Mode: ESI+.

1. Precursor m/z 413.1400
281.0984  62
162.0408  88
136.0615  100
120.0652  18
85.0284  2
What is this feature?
Neutral formula C15H20N6O8 ([M+H]+); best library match N6-Threonylcarbamoyladenosine, SMILES N(C(=O)NC(C(=O)O)C(C)O)c1ncnc2c1ncn2C1OC(CO)C(O)C1O. (Purine nucleosides). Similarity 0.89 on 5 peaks. Elutes at 1.7 min.
Assigned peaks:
- 85.0284 C4H5O2+
- 120.0652 C4H10NO3+ (piece *NC(C(=O)O)C(C)O)
- 136.0615 C5H6N5+ protonated adenine
- 162.0408 C6H4N5O+
- 281.0984 C10H13N6O4+ (piece *n1cnc2c(NC(=O)NC(C(=O)O)C(C)O)ncnc21)

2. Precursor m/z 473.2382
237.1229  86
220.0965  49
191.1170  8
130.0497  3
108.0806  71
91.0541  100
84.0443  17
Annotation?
Ion formula C24H33N4O6+; adduct and structure open. Class: Carboxylic acids and derivatives. (p = 0.99). Elutes at 1.1 min.
Assigned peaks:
- 84.0443 C4H6NO+
- 91.0541 C7H7+
- 108.0806 C7H10N+
- 191.1170 C11H15N2O+
- 220.0965 C12H14NO3+
- 237.1229 C12H17N2O3+

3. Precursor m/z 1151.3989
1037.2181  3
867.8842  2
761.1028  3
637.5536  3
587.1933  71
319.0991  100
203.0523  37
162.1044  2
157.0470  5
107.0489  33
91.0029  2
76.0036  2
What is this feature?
Ion formula C48H72NaO30+; adduct and structure open. (p = 0.95). Elutes at 1.4 min.
Assigned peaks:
- 107.0489 C7H7O+
- 157.0470 C5H10NaO4+
- 203.0523 C6H12NaO6+
- 319.0991 C11H20NaO9+

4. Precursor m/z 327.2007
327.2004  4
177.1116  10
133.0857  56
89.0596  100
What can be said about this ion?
Ion formula C14H31O8+; adduct and structure open. Class: Organooxygen compounds. (p = 1.00). Elutes at 1.8 min.
Assigned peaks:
- 89.0596 C4H9O2+
- 133.0857 C6H13O3+ (loss of C8H18O5)
- 177.1116 C8H17O4+ (loss of C6H14O4)
- 327.2004 precursor

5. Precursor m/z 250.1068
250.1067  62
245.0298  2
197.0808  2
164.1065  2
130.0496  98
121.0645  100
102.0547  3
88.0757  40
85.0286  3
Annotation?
Ion formula C13H16NO4+; adduct and structure open. Another ion of the same compound would help confirm this. (p = 0.96). Elutes at 0.8 min.
Assigned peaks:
- 88.0757 C4H10NO+ (loss of C9H6O3)
- 121.0645 C8H9O+ (loss of C5H7NO3)
- 130.0496 C5H8NO3+ (loss of C8H8O)
- 250.1067 precursor

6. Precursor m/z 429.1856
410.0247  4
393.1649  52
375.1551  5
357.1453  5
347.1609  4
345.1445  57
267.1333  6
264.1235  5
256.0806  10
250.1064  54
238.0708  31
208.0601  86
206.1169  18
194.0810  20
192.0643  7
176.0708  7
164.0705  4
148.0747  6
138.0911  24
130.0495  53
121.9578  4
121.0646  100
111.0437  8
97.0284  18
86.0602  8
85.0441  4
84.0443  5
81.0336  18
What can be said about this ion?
Ion C19H29N2O9+, likely [M+H]+ of C19H28N2O9; structure open. (p = 0.97). Elutes at 0.8 min.
Assigned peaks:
- 81.0336 C5H5O+
- 84.0443 C4H6NO+
- 86.0602 C4H8NO+
- 97.0284 C5H5O2+
- 111.0437 C6H7O2+
- 121.0646 C8H9O+
- 130.0495 C5H8NO3+
- 138.0911 C8H12NO+
- 148.0747 C9H10NO+
- 164.0705 C9H10NO2+
- 176.0708 C10H10NO2+
- 192.0643 C10H10NO3+
- 194.0810 C10H12NO3+
- 206.1169 C12H16NO2+
- 208.0601 C10H10NO4+
- 238.0708 C11H12NO5+ (loss of C8H17NO4)
- 250.1064 C13H16NO4+ (loss of C6H13NO5)
- 256.0806 C11H14NO6+ (loss of C8H15NO3)
- 264.1235 C14H18NO4+ (loss of C5H11NO5)
- 267.1333 C13H19N2O4+ (loss of C6H10O5)
- 345.1445 C18H21N2O5+ (loss of CH8O4)
- 347.1609 C18H23N2O5+ (loss of CH6O4)
- 357.1453 C19H21N2O5+ (loss of H8O4)
- 375.1551 C19H23N2O6+ (loss of 3 H2O)
- 393.1649 C19H25N2O7+ (loss of 2 H2O)

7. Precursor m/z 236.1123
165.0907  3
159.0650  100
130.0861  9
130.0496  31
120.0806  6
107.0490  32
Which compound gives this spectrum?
Ion formula C9H18NO6+; adduct and structure open. (p = 1.00). Elutes at 0.6 min.
Assigned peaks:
- 107.0490 C7H7O+ (loss of C2H11NO5)
- 159.0650 C7H11O4+ (loss of C2H7NO2)

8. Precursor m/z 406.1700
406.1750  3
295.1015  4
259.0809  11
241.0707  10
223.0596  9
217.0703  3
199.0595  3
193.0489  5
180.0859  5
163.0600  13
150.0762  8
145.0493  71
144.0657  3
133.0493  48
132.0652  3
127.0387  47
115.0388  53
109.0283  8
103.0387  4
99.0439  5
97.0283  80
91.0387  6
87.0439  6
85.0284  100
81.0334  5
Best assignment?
Ion C17H28NO10+, likely [M+NH4]+ of C17H24O10; structure open. (p = 0.99). Elutes at 1.5 min.
Assigned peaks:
- 81.0334 C5H5O+
- 85.0284 C4H5O2+
- 87.0439 C4H7O2+
- 91.0387 C3H7O3+
- 97.0283 C5H5O2+
- 99.0439 C5H7O2+
- 103.0387 C4H7O3+
- 109.0283 C6H5O2+
- 115.0388 C5H7O3+
- 127.0387 C6H7O3+
- 133.0493 C5H9O4+
- 145.0493 C6H9O4+
- 150.0762 C5H12NO4+
- 163.0600 C6H11O5+
- 180.0859 C6H14NO5+
- 193.0489 C10H9O4+
- 223.0596 C11H11O5+ (loss of C6H17NO5)
- 241.0707 C11H13O6+ (loss of C6H15NO4)
- 259.0809 C11H15O7+ (loss of C6H13NO3)
- 295.1015 C11H19O9+ (loss of C6H9NO)
- 406.1750 precursor
Ranked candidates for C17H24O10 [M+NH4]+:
- OC1COC(OCC2OC(Oc3ccccc3)C(O)C(O)C2O)C(O)C1O (43%)
- OCC1OC(OCC2OC(Oc3ccccc3)C(O)C(O)C2O)C(O)C1O (22%)
- OCC1(O)COC(OCC2OC(Oc3ccccc3)C(O)C(O)C2O)C1O (4%)
- none of these (31%)

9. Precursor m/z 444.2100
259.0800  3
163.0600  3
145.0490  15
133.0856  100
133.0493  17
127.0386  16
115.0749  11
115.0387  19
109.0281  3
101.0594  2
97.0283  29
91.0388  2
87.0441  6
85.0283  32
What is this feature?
Ion C17H34NO12+, likely [M+NH4]+ of C17H30O12; structure open. (p = 0.99). Elutes at 1.6 min.
Assigned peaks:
- 85.0283 C4H5O2+
- 87.0441 C4H7O2+
- 97.0283 C5H5O2+
- 115.0387 C5H7O3+
- 115.0749 C6H11O2+
- 127.0386 C6H7O3+
- 133.0493 C5H9O4+
- 133.0856 C6H13O3+
- 145.0490 C6H9O4+

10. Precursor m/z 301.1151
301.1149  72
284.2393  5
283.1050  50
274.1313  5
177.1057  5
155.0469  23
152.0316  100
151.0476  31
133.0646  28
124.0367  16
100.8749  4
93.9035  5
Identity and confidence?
Ion C14H18N2NaO4+, likely [M+Na]+ of C14H18N2O4; structure open. Class: Carboxylic acids and derivatives. (p = 0.95). Elutes at 1.3 min.
Assigned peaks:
- 124.0367 C4H7NNaO2+ (loss of C10H11NO2)
- 133.0646 C9H9O+ (loss of C5H9N2NaO3)
- 151.0476 C5H8N2NaO2+ (loss of C9H10O2)
- 152.0316 C5H7NNaO3+ (loss of C9H11NO)
- 155.0469 C9H8NaO+ (loss of C5H10N2O3)
- 283.1050 C14H16N2NaO3+ (loss of H2O)
- 301.1149 precursor
Ranked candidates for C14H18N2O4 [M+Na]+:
- NC(=O)CCC(NCC=Cc1ccc(O)cc1)C(=O)O (in silico) (9%)
- NC(CCC(=O)NC1c2ccccc2CC1O)C(=O)O (in silico) (4%)
- none of these (87%)

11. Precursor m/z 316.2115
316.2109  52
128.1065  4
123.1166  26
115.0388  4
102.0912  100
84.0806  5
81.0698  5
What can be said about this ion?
Ion C16H30NO5+, likely [M+H]+ of C16H29NO5; structure open. (p = 0.91). Elutes at 1.7 min.
Assigned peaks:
- 81.0698 C6H9+
- 84.0806 C5H10N+
- 102.0912 C5H12NO+
- 115.0388 C5H7O3+
- 123.1166 C9H15+ (loss of C7H15NO5)
- 128.1065 C7H14NO+ (loss of C9H16O4)
- 316.2109 precursor
Ranked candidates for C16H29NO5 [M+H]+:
- COC(=O)CCC(=O)OCCN1C(C)(C)CC(O)CC1(C)C (11%)
- CC1(C)CC(OC(=O)CCCC(=O)O)CC(C)(C)N1CCO (in silico) (3%)
- COC(=O)CCC(=O)OC1CC(C)(C)N(CCO)C(C)(C)C1 (in silico) (3%)
- none of these (83%)

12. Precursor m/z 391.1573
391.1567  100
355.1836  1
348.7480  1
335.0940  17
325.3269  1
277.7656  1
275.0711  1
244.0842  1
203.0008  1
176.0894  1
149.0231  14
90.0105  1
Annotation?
Ion C15H28NaO10+, likely [M+Na]+ of C15H28O10; structure open. Another ion of the same compound would help confirm this. (p = 0.92). Elutes at 1.1 min.
Assigned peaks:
- 149.0231 C8H5O3+
- 335.0940 C11H20NaO10+ (loss of C4H8)
- 391.1567 precursor

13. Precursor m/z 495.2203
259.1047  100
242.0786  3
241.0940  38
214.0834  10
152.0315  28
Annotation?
Ion formula C24H32N4NaO6+; adduct and structure open. Class: Carboxylic acids and derivatives. (p = 0.97). Elutes at 1.1 min.
Assigned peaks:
- 152.0315 C5H7NNaO3+
- 214.0834 C11H13NNaO2+
- 241.0940 C12H14N2NaO2+
- 259.1047 C12H16N2NaO3+

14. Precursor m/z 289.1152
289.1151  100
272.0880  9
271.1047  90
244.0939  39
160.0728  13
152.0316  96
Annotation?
Ion C13H18N2NaO4+, likely [M+Na]+ of C13H18N2O4; structure open. Class: Carboxylic acids and derivatives. (p = 0.97). Elutes at 0.8 min.
Assigned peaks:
- 152.0316 C5H7NNaO3+ (loss of C8H11NO)
- 160.0728 C8H11NNaO+ (loss of C5H7NO3)
- 244.0939 C12H15NNaO3+ (loss of CH3NO)
- 271.1047 C13H16N2NaO3+ (loss of H2O)
- 272.0880 C13H15NNaO4+ (loss of NH3)
- 289.1151 precursor
Ranked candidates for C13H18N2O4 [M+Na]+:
- gamma-glutamyltyramine, NC(CCC(=O)NCCc1ccc(O)cc1)C(=O)O (16%)
- N5-(4-methoxybenzyl)glutamine, COc1ccc(CNC(=O)CCC(N)C(=O)O)cc1 (4%)
- none of these (80%)

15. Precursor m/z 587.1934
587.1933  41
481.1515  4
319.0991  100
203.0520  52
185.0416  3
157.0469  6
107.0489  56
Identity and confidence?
Ion C24H36NaO15+, likely [M+Na]+ of C24H36O15; structure open. Class: Fatty Acyls. (p = 0.97). Elutes at 1.5 min.
Assigned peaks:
- 107.0489 C7H7O+
- 157.0469 C5H10NaO4+
- 203.0520 C6H12NaO6+
- 319.0991 C11H20NaO9+
- 587.1933 precursor
Ranked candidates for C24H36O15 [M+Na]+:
- CC(C)(OC1OC(CO)C(O)C(O)C1O)C(O)C(=O)OCc1ccc(OC2OC(CO)C(O)C(O)C2O)cc1 (45%)
- CC(C)(O)C(OC1OC(CO)C(O)C(O)C1O)C(=O)OCc1ccc(OC2OC(CO)C(O)C(O)C2O)cc1 (in silico) (3%)
- none of these (52%)

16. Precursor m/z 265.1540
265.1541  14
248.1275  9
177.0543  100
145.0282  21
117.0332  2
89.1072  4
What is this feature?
Feruloylputrescine, COc1cc(C=CC(=O)NCCCCN)ccc1O; C14H20N2O3, [M+H]+. No standard was run. Class: Cinnamic acids and derivatives. (p = 0.99). Elutes at 1.7 min.
Assigned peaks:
- 89.1072 C4H13N2+ (piece *NCCCCN)
- 145.0282 C9H5O2+ (loss of C5H16N2O)
- 177.0543 C10H9O3+ feruloyl acylium
- 248.1275 C14H18NO3+ (loss of NH3)
- 265.1541 precursor
Ranked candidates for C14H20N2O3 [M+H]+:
- Feruloylputrescine, COc1cc(C=CC(=O)NCCCCN)ccc1O (99%)
- none of these (1%)

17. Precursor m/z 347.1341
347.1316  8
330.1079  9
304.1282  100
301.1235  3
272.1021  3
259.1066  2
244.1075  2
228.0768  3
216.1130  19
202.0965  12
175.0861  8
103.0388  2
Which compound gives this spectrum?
Ion formula C16H19N4O5+; adduct and structure open. (p = 0.99). Elutes at 1.4 min.
Assigned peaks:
- 175.0861 C10H11N2O+ (loss of C6H8N2O4)
- 202.0965 C11H12N3O+ (loss of C5H7NO4)
- 216.1130 C12H14N3O+ (loss of C4H5NO4)
- 304.1282 C15H18N3O4+ (loss of HNCO)
- 330.1079 C16H16N3O5+ (loss of NH3)
- 347.1316 precursor

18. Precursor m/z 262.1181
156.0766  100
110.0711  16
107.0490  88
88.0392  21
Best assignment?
Ion C13H16N3O3+, likely [M+H]+ of C13H15N3O3; structure open. Class: Carboxylic acids and derivatives. (p = 0.99). Elutes at 0.9 min.
Assigned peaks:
- 88.0392 C3H6NO2+ (loss of C10H10N2O)
- 107.0490 C7H7O+ (loss of C6H9N3O2)
- 110.0711 C5H8N3+ (loss of C8H8O3)
- 156.0766 C6H10N3O2+ (loss of C7H6O)

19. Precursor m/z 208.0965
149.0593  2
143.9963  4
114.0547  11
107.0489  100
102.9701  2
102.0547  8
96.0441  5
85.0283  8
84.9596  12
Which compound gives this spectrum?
Ion C11H14NO3+, likely [M+H]+ of C11H13NO3; structure open. (p = 0.90). Elutes at 1.0 min.
Assigned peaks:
- 85.0283 C4H5O2+ (loss of C7H9NO)
- 96.0441 C5H6NO+ (loss of C6H8O2)
- 102.0547 C4H8NO2+ (loss of C7H6O)
- 107.0489 C7H7O+ (loss of C4H7NO2)
- 114.0547 C5H8NO2+ (loss of C6H6O)
Ranked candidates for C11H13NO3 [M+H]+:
- N-[(4-hydroxyphenyl)methyl]-3-oxobutanamide, CC(=O)CC(=O)NCc1ccc(O)cc1 (19%)
- none of these (81%)

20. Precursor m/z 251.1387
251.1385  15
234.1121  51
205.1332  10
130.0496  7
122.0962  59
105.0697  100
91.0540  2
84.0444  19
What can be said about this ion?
Ion C13H19N2O3+, likely [M+H]+ of C13H18N2O3; structure open. Class: Carboxylic acids and derivatives. (p = 0.99). Elutes at 1.8 min.
Assigned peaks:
- 84.0444 C4H6NO+ (loss of C9H13NO2)
- 105.0697 C8H9+ (loss of C5H10N2O3)
- 122.0962 C8H12N+ (loss of C5H7NO3)
- 130.0496 C5H8NO3+ (loss of C8H11N)
- 205.1332 C12H17N2O+ (loss of CH2O2)
- 234.1121 C13H16NO3+ (loss of NH3)
- 251.1385 precursor
Ranked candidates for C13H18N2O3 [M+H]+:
- 2-amino-5-oxo-5-(2-phenylethylamino)pentanoic acid, NC(CCC(=O)NCCc1ccccc1)C(=O)O (in silico) (23%)
- none of these (77%)

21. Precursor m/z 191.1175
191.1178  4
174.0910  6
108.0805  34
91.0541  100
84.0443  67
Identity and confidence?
Ion C11H15N2O+, likely [M+H]+ of C11H14N2O; structure open. (p = 0.98). Elutes at 1.1 min.
Assigned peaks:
- 84.0443 C4H6NO+ (loss of C7H9N)
- 91.0541 C7H7+ (loss of C4H8N2O)
- 108.0805 C7H10N+ (loss of C4H5NO)
- 174.0910 C11H12NO+ (loss of NH3)
- 191.1178 precursor

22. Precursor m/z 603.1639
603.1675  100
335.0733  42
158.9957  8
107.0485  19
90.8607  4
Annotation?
Ion C27H32NaO14+, likely [M+Na]+ of C27H32O14; structure open. (p = 0.98). Elutes at 1.4 min.
Assigned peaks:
- 107.0485 C7H7O+
- 335.0733 C14H16NaO8+
- 603.1675 precursor

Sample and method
Species: Cucumis melo
Instrument: Q Exactive
Treatment: Bacillus velezensis FZB42
Genotype: FZB42 bmyA mutant
Material: root, start section
Time: 5 days
Study: bacterized roots
Tags: Bacterized melon roots
MassIVE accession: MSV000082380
